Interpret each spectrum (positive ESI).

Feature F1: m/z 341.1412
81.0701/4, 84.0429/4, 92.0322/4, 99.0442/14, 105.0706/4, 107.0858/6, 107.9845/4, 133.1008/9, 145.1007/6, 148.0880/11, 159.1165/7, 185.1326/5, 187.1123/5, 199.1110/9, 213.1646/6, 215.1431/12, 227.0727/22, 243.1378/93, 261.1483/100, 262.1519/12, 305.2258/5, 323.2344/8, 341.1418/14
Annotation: Ion formula C17H25O5S+; adduct and structure open. Another ion of the same compound would help confirm this. RT = 4.4 min.
Assigned peaks: m/z 341.1418 C17H25O5S+ precursor; m/z 261.1483 C16H21O3+ (CH4O2S lost); m/z 243.1378 C16H19O2+ (CH6O3S lost); m/z 215.1431 C15H19O+; m/z 213.1646 C16H21+; m/z 199.1110 C14H15O+; m/z 187.1123 C13H15O+; m/z 185.1326 C14H17+; m/z 159.1165 C12H15+; m/z 148.0880 C10H12O+•; m/z 145.1007 C11H13+; m/z 133.1008 C10H13+; m/z 107.0858 C8H11+; m/z 105.0706 C8H9+; m/z 99.0442 C5H7O2+; m/z 81.0701 C6H9+

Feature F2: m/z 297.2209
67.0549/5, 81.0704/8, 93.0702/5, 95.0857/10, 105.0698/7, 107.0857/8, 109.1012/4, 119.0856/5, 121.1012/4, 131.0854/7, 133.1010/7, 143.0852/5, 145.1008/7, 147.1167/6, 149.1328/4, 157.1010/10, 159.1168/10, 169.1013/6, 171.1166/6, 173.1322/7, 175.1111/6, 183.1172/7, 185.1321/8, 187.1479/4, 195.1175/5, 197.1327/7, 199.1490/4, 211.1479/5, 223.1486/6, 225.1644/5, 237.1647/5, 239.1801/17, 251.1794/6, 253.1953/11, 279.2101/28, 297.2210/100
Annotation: Ion formula C21H29O+; adduct and structure open. Likely class: Steroids and steroid derivatives. RT = 4.3 min.
Assigned peaks: m/z 297.2210 C21H29O+ precursor; m/z 279.2101 C21H27+ (H2O lost); m/z 253.1953 C19H25+ (C2H4O lost); m/z 251.1794 C19H23+ (C2H6O lost); m/z 239.1801 C18H23+ (C3H6O lost); m/z 237.1647 C18H21+ (C3H8O lost); m/z 225.1644 C17H21+ (C4H8O lost); m/z 223.1486 C17H19+ (C4H10O lost); m/z 211.1479 C16H19+ (C5H10O lost); m/z 199.1490 C15H19+ (C6H10O lost); m/z 197.1327 C15H17+; m/z 195.1175 C15H15+; m/z 187.1479 C14H19+; m/z 185.1321 C14H17+; m/z 183.1172 C14H15+; m/z 175.1111 C12H15O+; m/z 173.1322 C13H17+; m/z 171.1166 C13H15+; m/z 169.1013 C13H13+; m/z 159.1168 C12H15+; m/z 157.1010 C12H13+; m/z 149.1328 C11H17+; m/z 147.1167 C11H15+; m/z 145.1008 C11H13+; m/z 143.0852 C11H11+; m/z 133.1010 C10H13+; m/z 131.0854 C10H11+; m/z 121.1012 C9H13+; m/z 119.0856 C9H11+; m/z 109.1012 C8H13+; m/z 107.0857 C8H11+; m/z 105.0698 C8H9+; m/z 95.0857 C7H11+; m/z 93.0702 C7H9+; m/z 81.0704 C6H9+; m/z 67.0549 C5H7+
Candidates for C21H30O2 [M+H-H2O]+, with the chance of each: 16-Dehydropregnenolone, CC(=O)C1=CCC2C3CC=C4CC(O)CCC4(C)C3CCC12C: 0.15; 3alpha-Ethynyl-3-hydroxy-5alpha-androstan-17-one, C#CC1(O)CCC2(C)C(CCC3C4CCC(=O)C4(C)CCC32)C1: 0.06; 17-alpha-Pregn-5-en-20-yne-3-beta,17-beta-diol, C#CC1(O)CCC2C3CC=C4CC(O)CCC4(C)C3CCC21C: 0.05; C#CCC12CCC3C(CCC4CC(O)CCC43C)C1CCC2=O: 0.05; CC12CCC3C(CC=C4CC(O)CCC43C)C1CCC2=CC=O: 0.04; none of these: 0.65

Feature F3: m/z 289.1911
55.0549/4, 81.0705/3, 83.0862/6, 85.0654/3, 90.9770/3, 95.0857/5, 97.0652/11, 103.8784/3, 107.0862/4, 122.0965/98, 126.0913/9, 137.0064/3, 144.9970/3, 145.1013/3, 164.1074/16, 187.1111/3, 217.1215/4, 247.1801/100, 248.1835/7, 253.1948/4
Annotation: Ion formula C17H25N2O2+; adduct and structure open. RT = 4.1 min.
Assigned peaks: m/z 247.1801 C15H23N2O+ (C2H2O lost); m/z 217.1215 C14H17O2+ (C3H8N2 lost); m/z 164.1074 C10H14NO+; m/z 126.0913 C7H12NO+; m/z 122.0965 C8H12N+; m/z 97.0652 C6H9O+; m/z 95.0857 C7H11+; m/z 83.0862 C6H11+

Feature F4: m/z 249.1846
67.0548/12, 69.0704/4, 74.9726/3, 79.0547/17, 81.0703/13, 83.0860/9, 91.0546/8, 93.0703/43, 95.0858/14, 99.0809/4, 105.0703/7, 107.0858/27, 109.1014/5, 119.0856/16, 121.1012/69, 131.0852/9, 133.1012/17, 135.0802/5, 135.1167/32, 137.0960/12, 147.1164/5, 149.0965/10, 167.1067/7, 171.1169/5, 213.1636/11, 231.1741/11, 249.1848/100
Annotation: Ion formula C16H25O2+; adduct and structure open. RT = 4.4 min.
Assigned peaks: m/z 249.1848 C16H25O2+ precursor; m/z 231.1741 C16H23O+ (H2O lost); m/z 213.1636 C16H21+ (2 H2O lost); m/z 171.1169 C13H15+ (C3H10O2 lost); m/z 167.1067 C10H15O2+ (C6H10 lost); m/z 149.0965 C10H13O+; m/z 147.1164 C11H15+; m/z 137.0960 C9H13O+; m/z 135.1167 C10H15+; m/z 135.0802 C9H11O+; m/z 133.1012 C10H13+; m/z 131.0852 C10H11+; m/z 121.1012 C9H13+; m/z 119.0856 C9H11+; m/z 109.1014 C8H13+; m/z 107.0858 C8H11+; m/z 105.0703 C8H9+; m/z 99.0809 C6H11O+; m/z 95.0858 C7H11+; m/z 93.0703 C7H9+; m/z 91.0546 C7H7+; m/z 83.0860 C6H11+; m/z 81.0703 C6H9+; m/z 79.0547 C6H7+; m/z 69.0704 C5H9+; m/z 67.0548 C5H7+

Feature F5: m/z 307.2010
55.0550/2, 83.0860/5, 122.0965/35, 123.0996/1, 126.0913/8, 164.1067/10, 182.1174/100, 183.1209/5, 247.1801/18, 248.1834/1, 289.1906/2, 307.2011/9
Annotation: Tentative composition C17H27N2O3+. RT = 4.1 min.
Assigned peaks: m/z 307.2011 C17H27N2O3+ precursor; m/z 247.1801 C15H23N2O+ (C2H4O2 lost); m/z 182.1174 C10H16NO2+; m/z 164.1067 C10H14NO+; m/z 126.0913 C7H12NO+; m/z 122.0965 C8H12N+; m/z 83.0860 C6H11+

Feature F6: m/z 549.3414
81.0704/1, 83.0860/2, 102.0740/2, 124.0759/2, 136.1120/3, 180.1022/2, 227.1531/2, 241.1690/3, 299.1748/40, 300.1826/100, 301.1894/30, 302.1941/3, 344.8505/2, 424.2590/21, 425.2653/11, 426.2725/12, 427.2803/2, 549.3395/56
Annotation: No annotation. RT = 4.3 min

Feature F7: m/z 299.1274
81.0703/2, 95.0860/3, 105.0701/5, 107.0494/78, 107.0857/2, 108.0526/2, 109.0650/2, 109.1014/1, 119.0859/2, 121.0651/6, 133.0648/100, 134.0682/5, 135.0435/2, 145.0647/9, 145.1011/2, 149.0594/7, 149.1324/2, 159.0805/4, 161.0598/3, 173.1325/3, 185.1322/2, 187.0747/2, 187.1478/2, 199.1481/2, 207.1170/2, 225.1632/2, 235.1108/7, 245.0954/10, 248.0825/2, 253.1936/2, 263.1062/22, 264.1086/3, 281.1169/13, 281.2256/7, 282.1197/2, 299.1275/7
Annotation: C18H18O4, seen as [M+H]+. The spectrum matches Enterolactone, O=C1OCC(Cc2cccc(O)c2)C1Cc1cccc(O)c1 (MSI level 2). (Furanoid lignans). RT = 4.2 min.
Assigned peaks: m/z 299.1275 C18H19O4+ precursor; m/z 281.1169 C18H17O3+ (H2O lost); m/z 263.1062 C18H15O2+ (2 H2O lost); m/z 245.0954 C18H13O+ (3 H2O lost); m/z 187.0747 C12H11O2+; m/z 161.0598 C10H9O2+; m/z 159.0805 C11H11O+; m/z 149.0594 C9H9O2+; m/z 145.0647 C10H9O+; m/z 135.0435 C8H7O2+; m/z 133.0648 C9H9O+; m/z 121.0651 C8H9O+; m/z 109.0650 C7H9O+; m/z 107.0494 C7H7O+; m/z 105.0701 C8H9+

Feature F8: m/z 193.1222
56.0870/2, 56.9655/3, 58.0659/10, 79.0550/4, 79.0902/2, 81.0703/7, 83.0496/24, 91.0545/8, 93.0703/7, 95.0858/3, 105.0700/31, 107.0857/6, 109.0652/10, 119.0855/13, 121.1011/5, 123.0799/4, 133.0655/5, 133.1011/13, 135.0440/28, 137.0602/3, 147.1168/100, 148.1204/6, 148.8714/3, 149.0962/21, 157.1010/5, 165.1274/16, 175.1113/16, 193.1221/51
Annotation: Ion C12H17O2+, likely [M+H]+ of C12H16O2; structure open. RT = 4.2 min.
Assigned peaks: m/z 193.1221 C12H17O2+ precursor; m/z 175.1113 C12H15O+ (H2O lost); m/z 165.1274 C11H17O+ (CO lost); m/z 157.1010 C12H13+ (2 H2O lost); m/z 149.0962 C10H13O+ (C2H4O lost); m/z 147.1168 C11H15+ (CH2O2 lost); m/z 135.0440 C8H7O2+ (C4H10 lost); m/z 133.1011 C10H13+ (C2H4O2 lost); m/z 133.0655 C9H9O+ (C3H8O lost); m/z 121.1011 C9H13+ (C3H4O2 lost); m/z 119.0855 C9H11+ (C3H6O2 lost); m/z 109.0652 C7H9O+ (C5H8O lost); m/z 107.0857 C8H11+ (C4H6O2 lost); m/z 105.0700 C8H9+ (C4H8O2 lost); m/z 93.0703 C7H9+; m/z 91.0545 C7H7+; m/z 83.0496 C5H7O+; m/z 81.0703 C6H9+
Candidates for C12H16O2 [M+H]+, with the chance of each: Senkyunolide A, CCCCC1OC(=O)C2=C1CCC=C2: 0.37; 5-methyl-2-oxatricyclo[6.3.1.04,12]dodec-7-en-3-one, CC1CC=C2CCCC3OC(=O)C1C23: 0.08; CCC1(C)C2OC(=O)C3C=CCCC321: 0.03; none of these: 0.52

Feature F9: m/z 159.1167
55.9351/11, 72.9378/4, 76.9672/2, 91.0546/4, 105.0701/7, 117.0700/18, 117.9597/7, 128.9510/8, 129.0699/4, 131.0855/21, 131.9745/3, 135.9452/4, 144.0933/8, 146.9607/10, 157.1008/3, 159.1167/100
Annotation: Ion formula C12H15+; adduct and structure open. RT = 4.2 min.
Assigned peaks: m/z 159.1167 C12H15+ precursor; m/z 144.0933 C11H12+•; m/z 131.0855 C10H11+ (C2H4 lost); m/z 129.0699 C10H9+ (C2H6 lost); m/z 117.0700 C9H9+ (C3H6 lost); m/z 105.0701 C8H9+ (C4H6 lost); m/z 91.0546 C7H7+ (C5H8 lost)
Candidates for C12H16O [M+H-H2O]+, with the chance of each: 4,6-dimethyl-1,2,3,4-tetrahydronaphthalen-1-ol, Cc1ccc2c(c1)C(C)CCC2O: 0.09; 1,6-dimethyl-3,4-dihydro-2H-naphthalen-1-ol, Cc1ccc2c(c1)CCCC2(C)O: 0.09; 4,5-dimethyl-1,2,3,4-tetrahydronaphthalen-1-ol, Cc1cccc2c1C(C)CCC2O: 0.05; 2,2,5-trimethyl-1,3-dihydroinden-1-ol, Cc1ccc2c(c1)CC(C)(C)C2O: 0.03; none of these: 0.74

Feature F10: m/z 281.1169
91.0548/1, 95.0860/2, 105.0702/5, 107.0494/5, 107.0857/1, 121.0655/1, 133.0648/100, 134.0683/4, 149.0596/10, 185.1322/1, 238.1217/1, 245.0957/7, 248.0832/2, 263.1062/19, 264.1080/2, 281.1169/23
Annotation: Ion formula C18H17O3+; adduct and structure open. Likely class: Furanoid lignans. RT = 4.2 min.
Assigned peaks: m/z 281.1169 C18H17O3+ precursor; m/z 263.1062 C18H15O2+ (H2O lost); m/z 245.0957 C18H13O+ (2 H2O lost); m/z 149.0596 C9H9O2+; m/z 133.0648 C9H9O+; m/z 107.0494 C7H7O+; m/z 105.0702 C8H9+
Candidates for C18H18O4 [M+H-H2O]+, with the chance of each: Enterolactone, O=C1OCC(Cc2cccc(O)c2)C1Cc1cccc(O)c1: 0.30; none of these: 0.70

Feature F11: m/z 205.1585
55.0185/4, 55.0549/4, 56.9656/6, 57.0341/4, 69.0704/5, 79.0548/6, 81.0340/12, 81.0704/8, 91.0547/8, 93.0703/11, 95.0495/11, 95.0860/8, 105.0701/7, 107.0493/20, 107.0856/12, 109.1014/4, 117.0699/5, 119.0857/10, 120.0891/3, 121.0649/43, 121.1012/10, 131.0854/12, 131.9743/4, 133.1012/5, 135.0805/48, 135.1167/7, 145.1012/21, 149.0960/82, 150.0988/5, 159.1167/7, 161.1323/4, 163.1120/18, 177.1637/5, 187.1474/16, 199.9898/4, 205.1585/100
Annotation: Ion formula C14H21O+; adduct and structure open. RT = 4.3 min.
Assigned peaks: m/z 205.1585 C14H21O+ precursor; m/z 187.1474 C14H19+ (H2O lost); m/z 177.1637 C13H21+ (CO lost); m/z 163.1120 C11H15O+ (C3H6 lost); m/z 161.1323 C12H17+ (C2H4O lost); m/z 159.1167 C12H15+ (C2H6O lost); m/z 149.0960 C10H13O+ (C4H8 lost); m/z 145.1012 C11H13+ (C3H8O lost); m/z 135.1167 C10H15+ (C4H6O lost); m/z 135.0805 C9H11O+ (C5H10 lost); m/z 133.1012 C10H13+ (C4H8O lost); m/z 131.0854 C10H11+ (C4H10O lost); m/z 121.1012 C9H13+ (C5H8O lost); m/z 121.0649 C8H9O+ (C6H12 lost); m/z 119.0857 C9H11+ (C5H10O lost); m/z 117.0699 C9H9+ (C5H12O lost); m/z 109.1014 C8H13+ (C6H8O lost); m/z 107.0856 C8H11+ (C6H10O lost); m/z 107.0493 C7H7O+ (C7H14 lost); m/z 105.0701 C8H9+; m/z 95.0860 C7H11+; m/z 95.0495 C6H7O+; m/z 93.0703 C7H9+; m/z 91.0547 C7H7+; m/z 81.0704 C6H9+; m/z 81.0340 C5H5O+; m/z 79.0548 C6H7+; m/z 69.0704 C5H9+; m/z 57.0341 C3H5O+; m/z 55.0549 C4H7+; m/z 55.0185 C3H3O+

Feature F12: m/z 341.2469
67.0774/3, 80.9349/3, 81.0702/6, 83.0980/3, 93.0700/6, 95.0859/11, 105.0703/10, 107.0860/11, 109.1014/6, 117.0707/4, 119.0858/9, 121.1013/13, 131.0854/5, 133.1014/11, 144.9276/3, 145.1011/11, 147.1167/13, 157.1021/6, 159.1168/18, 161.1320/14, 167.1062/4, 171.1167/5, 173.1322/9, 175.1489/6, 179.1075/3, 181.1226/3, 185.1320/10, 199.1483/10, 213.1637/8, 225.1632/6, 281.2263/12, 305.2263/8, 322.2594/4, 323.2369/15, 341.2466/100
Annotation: Ion formula C23H33O2+; adduct and structure open. Likely class: Steroids and steroid derivatives. RT = 4.1 min.
Assigned peaks: m/z 341.2466 C23H33O2+ precursor; m/z 323.2369 C23H31O+ (H2O lost); m/z 305.2263 C23H29+ (2 H2O lost); m/z 281.2263 C21H29+ (C2H4O2 lost); m/z 225.1632 C17H21+; m/z 213.1637 C16H21+; m/z 199.1483 C15H19+; m/z 185.1320 C14H17+; m/z 181.1226 C11H17O2+; m/z 179.1075 C11H15O2+; m/z 175.1489 C13H19+; m/z 173.1322 C13H17+; m/z 171.1167 C13H15+; m/z 167.1062 C10H15O2+; m/z 161.1320 C12H17+; m/z 159.1168 C12H15+; m/z 157.1021 C12H13+; m/z 147.1167 C11H15+; m/z 145.1011 C11H13+; m/z 133.1014 C10H13+; m/z 131.0854 C10H11+; m/z 121.1013 C9H13+; m/z 119.0858 C9H11+; m/z 117.0707 C9H9+; m/z 109.1014 C8H13+; m/z 107.0860 C8H11+; m/z 105.0703 C8H9+; m/z 95.0859 C7H11+; m/z 93.0700 C7H9+; m/z 81.0702 C6H9+
Candidates for C23H36O4 [M+H-2H2O]+, with the chance of each: CC(CC(=O)O)C1C=CC2C3C(O)CC4CC(O)CCC4(C)C3CCC12C (in silico): 0.12; none of these: 0.88

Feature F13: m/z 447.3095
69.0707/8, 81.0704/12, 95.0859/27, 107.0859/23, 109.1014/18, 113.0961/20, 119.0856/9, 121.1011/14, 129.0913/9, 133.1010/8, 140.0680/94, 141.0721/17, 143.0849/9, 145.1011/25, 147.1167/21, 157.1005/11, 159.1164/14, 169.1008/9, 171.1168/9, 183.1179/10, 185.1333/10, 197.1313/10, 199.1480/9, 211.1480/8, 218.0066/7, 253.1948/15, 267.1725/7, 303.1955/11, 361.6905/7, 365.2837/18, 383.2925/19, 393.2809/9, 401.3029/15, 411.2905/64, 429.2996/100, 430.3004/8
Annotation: Ion formula C27H43O5+; adduct and structure open. RT = 4.1 min.
Assigned peaks: m/z 429.2996 C27H41O4+ (H2O lost); m/z 411.2905 C27H39O3+ (2 H2O lost); m/z 365.2837 C26H37O+ (CH6O4 lost); m/z 303.1955 C19H27O3+; m/z 253.1948 C19H25+; m/z 211.1480 C16H19+; m/z 199.1480 C15H19+; m/z 185.1333 C14H17+; m/z 183.1179 C14H15+; m/z 171.1168 C13H15+; m/z 169.1008 C13H13+; m/z 159.1164 C12H15+; m/z 157.1005 C12H13+; m/z 147.1167 C11H15+; m/z 145.1011 C11H13+; m/z 143.0849 C11H11+; m/z 133.1010 C10H13+; m/z 129.0913 C7H13O2+; m/z 121.1011 C9H13+; m/z 119.0856 C9H11+; m/z 113.0961 C7H13O+; m/z 109.1014 C8H13+; m/z 107.0859 C8H11+; m/z 95.0859 C7H11+; m/z 81.0704 C6H9+; m/z 69.0707 C5H9+

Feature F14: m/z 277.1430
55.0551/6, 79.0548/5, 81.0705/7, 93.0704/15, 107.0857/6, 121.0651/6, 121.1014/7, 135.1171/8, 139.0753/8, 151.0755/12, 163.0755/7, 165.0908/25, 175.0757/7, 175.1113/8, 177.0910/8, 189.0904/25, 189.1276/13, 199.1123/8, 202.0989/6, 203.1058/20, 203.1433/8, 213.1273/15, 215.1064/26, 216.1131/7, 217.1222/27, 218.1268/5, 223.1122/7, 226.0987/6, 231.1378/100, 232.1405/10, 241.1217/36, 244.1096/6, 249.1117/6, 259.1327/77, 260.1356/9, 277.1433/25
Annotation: Ion C16H21O4+, likely [M+H]+ of C16H20O4; structure open. RT = 4.1 min.
Assigned peaks: m/z 277.1433 C16H21O4+ precursor; m/z 259.1327 C16H19O3+ (H2O lost); m/z 249.1117 C14H17O4+ (C2H4 lost); m/z 241.1217 C16H17O2+ (2 H2O lost); m/z 231.1378 C15H19O2+ (CH2O2 lost); m/z 223.1122 C16H15O+ (3 H2O lost); m/z 217.1222 C14H17O2+ (C2H4O2 lost); m/z 215.1064 C14H15O2+ (C2H6O2 lost); m/z 213.1273 C15H17O+ (CH2O2 + H2O lost); m/z 203.1433 C14H19O+ (C2H2O3 lost); m/z 203.1058 C13H15O2+ (C3H6O2 lost); m/z 199.1123 C14H15O+ (C2H6O3 lost); m/z 189.1276 C13H17O+ (C3H4O3 lost); m/z 189.0904 C12H13O2+ (C4H8O2 lost); m/z 177.0910 C11H13O2+; m/z 175.1113 C12H15O+; m/z 175.0757 C11H11O2+; m/z 165.0908 C10H13O2+; m/z 163.0755 C10H11O2+; m/z 151.0755 C9H11O2+; m/z 139.0753 C8H11O2+; m/z 135.1171 C10H15+; m/z 121.1014 C9H13+; m/z 121.0651 C8H9O+; m/z 107.0857 C8H11+; m/z 93.0704 C7H9+; m/z 81.0705 C6H9+; m/z 79.0548 C6H7+; m/z 55.0551 C4H7+
Candidates, with the chance of each: CC1=C(C)C(=O)C(CCC2(C)CCC(=O)O2)=C(C)C1=O as [M+H]+: 0.21; CC(=CCC1=C(C)C(=O)C(C)=C(C)C1=O)CCC(=O)O as [M+H]+: 0.16; Tocopheronic acid, CC1=C(C)C(=O)C(CCC(C)(O)CCC(=O)O)=C(C)C1=O as [M+H-H2O]+: 0.07; none of these: 0.56

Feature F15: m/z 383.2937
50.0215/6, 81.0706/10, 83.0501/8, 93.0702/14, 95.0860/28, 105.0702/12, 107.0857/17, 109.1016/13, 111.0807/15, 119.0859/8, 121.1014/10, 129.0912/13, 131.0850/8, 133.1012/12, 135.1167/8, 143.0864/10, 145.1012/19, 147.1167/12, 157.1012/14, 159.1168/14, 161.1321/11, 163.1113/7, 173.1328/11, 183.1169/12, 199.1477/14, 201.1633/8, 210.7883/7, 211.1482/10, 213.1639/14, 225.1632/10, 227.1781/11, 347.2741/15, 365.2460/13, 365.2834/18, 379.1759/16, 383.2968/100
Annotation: Ion formula C26H39O2+; adduct and structure open. Likely class: Steroids and steroid derivatives. RT = 4.3 min.
Assigned peaks: m/z 383.2968 C26H39O2+ precursor; m/z 365.2834 C26H37O+ (H2O lost); m/z 347.2741 C26H35+ (2 H2O lost); m/z 225.1632 C17H21+; m/z 213.1639 C16H21+; m/z 211.1482 C16H19+; m/z 201.1633 C15H21+; m/z 199.1477 C15H19+; m/z 183.1169 C14H15+; m/z 173.1328 C13H17+; m/z 163.1113 C11H15O+; m/z 161.1321 C12H17+; m/z 159.1168 C12H15+; m/z 157.1012 C12H13+; m/z 147.1167 C11H15+; m/z 145.1012 C11H13+; m/z 143.0864 C11H11+; m/z 135.1167 C10H15+; m/z 133.1012 C10H13+; m/z 131.0850 C10H11+; m/z 129.0912 C7H13O2+; m/z 121.1014 C9H13+; m/z 119.0859 C9H11+; m/z 111.0807 C7H11O+; m/z 109.1016 C8H13+; m/z 107.0857 C8H11+; m/z 105.0702 C8H9+; m/z 95.0860 C7H11+; m/z 93.0702 C7H9+; m/z 83.0501 C5H7O+; m/z 81.0706 C6H9+

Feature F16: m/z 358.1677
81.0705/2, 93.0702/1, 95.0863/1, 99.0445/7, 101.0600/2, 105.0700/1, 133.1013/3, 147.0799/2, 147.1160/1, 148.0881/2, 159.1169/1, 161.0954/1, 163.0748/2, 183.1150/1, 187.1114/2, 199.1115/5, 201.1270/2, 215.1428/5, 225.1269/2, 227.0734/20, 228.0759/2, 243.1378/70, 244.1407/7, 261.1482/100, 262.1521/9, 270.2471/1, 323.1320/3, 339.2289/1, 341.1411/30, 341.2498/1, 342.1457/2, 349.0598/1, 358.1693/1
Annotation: Ion C17H28NO5S+, likely [M+NH4]+ of C17H24O5S; structure open. RT = 4.4 min.
Assigned peaks: m/z 358.1693 C17H28NO5S+ precursor; m/z 341.1411 C17H25O5S+ (NH3 lost); m/z 261.1482 C16H21O3+ (CH7NO2S lost); m/z 243.1378 C16H19O2+; m/z 227.0734 C11H15O3S+; m/z 215.1428 C15H19O+; m/z 199.1115 C14H15O+; m/z 99.0445 C5H7O2+

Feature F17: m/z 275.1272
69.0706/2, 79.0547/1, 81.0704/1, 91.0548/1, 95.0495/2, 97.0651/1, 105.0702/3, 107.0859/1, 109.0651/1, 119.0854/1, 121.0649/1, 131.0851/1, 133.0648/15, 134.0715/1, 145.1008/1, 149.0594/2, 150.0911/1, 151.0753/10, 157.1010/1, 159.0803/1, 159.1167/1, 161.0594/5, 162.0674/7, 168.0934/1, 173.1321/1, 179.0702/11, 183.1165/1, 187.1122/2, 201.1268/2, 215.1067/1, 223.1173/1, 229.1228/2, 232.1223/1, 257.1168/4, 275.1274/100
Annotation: Ion formula C16H19O4+; adduct and structure open. RT = 4.4 min.
Assigned peaks: m/z 275.1274 C16H19O4+ precursor; m/z 257.1168 C16H17O3+ (H2O lost); m/z 229.1228 C15H17O2+ (CH2O2 lost); m/z 215.1067 C14H15O2+ (C2H4O2 lost); m/z 201.1268 C14H17O+ (C2H2O3 lost); m/z 187.1122 C13H15O+ (C3H4O3 lost); m/z 183.1165 C14H15+ (C2H4O4 lost); m/z 179.0702 C10H11O3+ (C6H8O lost); m/z 173.1321 C13H17+; m/z 162.0674 C10H10O2+•; m/z 161.0594 C10H9O2+; m/z 159.1167 C12H15+; m/z 151.0753 C9H11O2+; m/z 149.0594 C9H9O2+; m/z 133.0648 C9H9O+; m/z 121.0649 C8H9O+; m/z 119.0854 C9H11+; m/z 105.0702 C8H9+; m/z 97.0651 C6H9O+; m/z 95.0495 C6H7O+; m/z 81.0704 C6H9+; m/z 79.0547 C6H7+; m/z 69.0706 C5H9+

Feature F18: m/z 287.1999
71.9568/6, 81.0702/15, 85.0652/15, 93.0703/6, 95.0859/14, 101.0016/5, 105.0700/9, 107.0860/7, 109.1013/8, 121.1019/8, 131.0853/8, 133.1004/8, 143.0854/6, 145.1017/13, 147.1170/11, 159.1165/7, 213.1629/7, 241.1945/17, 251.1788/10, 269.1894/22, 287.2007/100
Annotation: Ion formula C19H27O2+; adduct and structure open. RT = 4.3 min.
Assigned peaks: m/z 287.2007 C19H27O2+ precursor; m/z 269.1894 C19H25O+ (H2O lost); m/z 251.1788 C19H23+ (2 H2O lost); m/z 241.1945 C18H25+ (CH2O2 lost); m/z 159.1165 C12H15+; m/z 147.1170 C11H15+; m/z 145.1017 C11H13+; m/z 143.0854 C11H11+; m/z 133.1004 C10H13+; m/z 131.0853 C10H11+; m/z 121.1019 C9H13+; m/z 109.1013 C8H13+; m/z 107.0860 C8H11+; m/z 105.0700 C8H9+; m/z 95.0859 C7H11+; m/z 93.0703 C7H9+; m/z 85.0652 C5H9O+; m/z 81.0702 C6H9+

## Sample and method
Organism or sample type: Rattus norvegicus
Instrument: Q Exactive
Run details: treatment: control diet; material: feces; sleep: sleep deprivation; latitude and longitude as deposited: 42.06 N, 87.67 W; method: C18 reverse phase, positive mode, Q Exactive; strain: Sprague Dawley; extract: methanol-water methanol-water (1:1); time: time point 4
Title: ONR Primary - Stool and Plasma
